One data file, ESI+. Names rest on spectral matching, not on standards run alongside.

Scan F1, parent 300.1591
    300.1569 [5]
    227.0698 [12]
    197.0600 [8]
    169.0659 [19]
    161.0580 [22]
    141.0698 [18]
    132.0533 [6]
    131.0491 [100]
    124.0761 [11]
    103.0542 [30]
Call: Ion C18H22NO3+, likely [M+H]+ of C18H21NO3; structure open. Likely class: Benzodioxoles. Confidence 0.99. RT 364 s.
Peak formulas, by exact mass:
103.0542 C8H7+ (C10H15NO3 lost)
124.0761 C7H10NO+ (C11H12O2 lost)
131.0491 C9H7O+ (C9H15NO2 lost)
141.0698 C11H9+ (C7H13NO3 lost)
197.0600 C13H9O2+ (C5H13NO lost)
227.0698 C14H11O3+ (C4H11N lost)
300.1569 precursor

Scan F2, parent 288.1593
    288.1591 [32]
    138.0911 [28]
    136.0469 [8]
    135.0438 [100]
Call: Neutral formula C17H21NO3 ([M+H]+); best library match Piperanine, SMILES O=C(C=CCCc1ccc2c(c1)OCO2)N1CCCCC1. (Benzodioxoles). RT 357 s.
Peak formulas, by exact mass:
135.0438 C8H7O2+ methylenedioxybenzyl or methoxybenzoyl
138.0911 C8H12NO+ (C9H10O2 lost)
288.1591 precursor

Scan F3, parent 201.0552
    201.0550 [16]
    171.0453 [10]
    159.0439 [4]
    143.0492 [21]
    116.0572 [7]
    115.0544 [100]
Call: Ion formula C12H9O3+; adduct and structure open. Likely class: Benzodioxoles. Confidence 1.00. RT 365 s.
Peak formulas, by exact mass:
115.0544 C9H7+ (C3H2O3 lost)
143.0492 C10H7O+ (C2H2O2 lost)
159.0439 C10H7O2+ (C2H2O lost)
201.0550 precursor
Chance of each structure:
0.30 Piperic Acid, O=C(O)C=CC=Cc1ccc2c(c1)OCO2 as [M+H-H2O]+
0.03 4-(1,3-benzodioxol-5-ylmethylidene)cyclobut-2-en-1-one, O=C1C=CC1=Cc1ccc2c(c1)OCO2 as [M+H]+
0.67 something else

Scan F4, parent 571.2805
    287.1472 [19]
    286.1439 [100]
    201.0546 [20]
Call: Ion formula C34H39N2O6+; adduct and structure open. Likely class: Benzodioxoles. Confidence 1.00. RT 362 s.
Peak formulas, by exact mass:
201.0546 C12H9O3+
286.1439 C17H20NO3+

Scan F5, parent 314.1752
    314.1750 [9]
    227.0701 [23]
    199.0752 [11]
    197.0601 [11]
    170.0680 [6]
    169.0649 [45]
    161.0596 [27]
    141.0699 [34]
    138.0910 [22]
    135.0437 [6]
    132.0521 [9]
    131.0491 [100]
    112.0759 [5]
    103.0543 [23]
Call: Ion formula C19H24NO3+; adduct and structure open. Likely class: Benzodioxoles. Confidence 1.00. RT 390 s.
Peak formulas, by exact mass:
103.0543 C8H7+
112.0759 C6H10NO+
131.0491 C9H7O+ (C10H17NO2 lost)
135.0437 C8H7O2+ (C11H17NO lost)
138.0910 C8H12NO+ (C11H12O2 lost)
141.0699 C11H9+ (C8H15NO3 lost)
161.0596 C10H9O2+ (C9H15NO lost)
169.0649 C12H9O+ (C7H15NO2 lost)
197.0601 C13H9O2+ (C6H15NO lost)
199.0752 C13H11O2+ (C6H13NO lost)
227.0701 C14H11O3+ (C5H13N lost)
314.1750 precursor

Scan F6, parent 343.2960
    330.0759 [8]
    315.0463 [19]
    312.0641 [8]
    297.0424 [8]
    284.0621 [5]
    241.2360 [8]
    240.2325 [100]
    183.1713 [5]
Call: Ion formula C19H39N2O3+; adduct and structure open. Likely class: Carboxylic acids and derivatives. Confidence 0.99. RT 343 s.
Peak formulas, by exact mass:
240.2325 C15H30NO+ (C4H9NO2 lost)

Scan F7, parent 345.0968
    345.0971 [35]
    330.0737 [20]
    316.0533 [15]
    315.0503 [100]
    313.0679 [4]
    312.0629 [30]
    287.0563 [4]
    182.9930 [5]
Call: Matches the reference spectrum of Nevadensin. Formula C18H16O7, ion [M+H]+, structure COc1ccc(-c2cc(=O)c3c(O)c(OC)c(O)c(OC)c3o2)cc1. Compound class: Flavonoids. RT 349 s.
Peak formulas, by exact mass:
287.0563 C15H11O6+ (C3H6O lost)
312.0629 C17H12O6+•
315.0503 C16H11O7+ (C2H6 lost)
330.0737 C17H14O7+•
345.0971 precursor

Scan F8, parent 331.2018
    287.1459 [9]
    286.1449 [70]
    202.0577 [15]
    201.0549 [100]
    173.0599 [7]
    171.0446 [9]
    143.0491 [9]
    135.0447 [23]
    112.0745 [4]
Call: Ion C19H27N2O3+, likely [M+H]+ of C19H26N2O3; structure open. Likely class: Benzodioxoles. Confidence 0.99. RT 365 s.
Peak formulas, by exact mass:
135.0447 C8H7O2+ (C11H20N2O lost)
143.0491 C10H7O+ (C9H20N2O2 lost)
171.0446 C11H7O2+ (C8H20N2O lost)
173.0599 C11H9O2+ (C8H18N2O lost)
201.0549 C12H9O3+ (C7H18N2 lost)
286.1449 C17H20NO3+ (C2H7N lost)

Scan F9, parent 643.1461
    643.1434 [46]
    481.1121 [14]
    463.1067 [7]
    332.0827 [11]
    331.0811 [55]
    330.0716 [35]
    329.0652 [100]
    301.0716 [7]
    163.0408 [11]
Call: No annotation. RT 366 s.

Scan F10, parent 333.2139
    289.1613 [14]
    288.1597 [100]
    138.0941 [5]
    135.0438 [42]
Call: Unknown. RT 358 s.

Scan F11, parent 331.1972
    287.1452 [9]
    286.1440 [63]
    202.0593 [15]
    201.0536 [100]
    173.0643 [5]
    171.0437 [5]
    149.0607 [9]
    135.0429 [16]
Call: Not annotated. RT 372 s.

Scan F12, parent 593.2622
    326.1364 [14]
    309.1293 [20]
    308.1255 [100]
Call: Ion formula C34H38N2NaO6+; adduct and structure open. Confidence 0.96. RT 361 s.
Peak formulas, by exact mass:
308.1255 C17H19NNaO3+
326.1364 C17H21NNaO4+

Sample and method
Source given for the study: food metagenome
Mass spectrometer: maXis
Study design: Untargeted metabolomics of diverse complex food samples, including condiments, sauces, spices and sweeteners, extracted with ethanol. The study is a survey of food chemistry with no designed group comparison.
Preparation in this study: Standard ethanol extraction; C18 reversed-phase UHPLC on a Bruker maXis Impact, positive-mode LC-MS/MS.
Sample metadata: extract: ethanol; material: cajun seasoning; method: C18 RP-UHPLC, positive mode, maXis Impact
Data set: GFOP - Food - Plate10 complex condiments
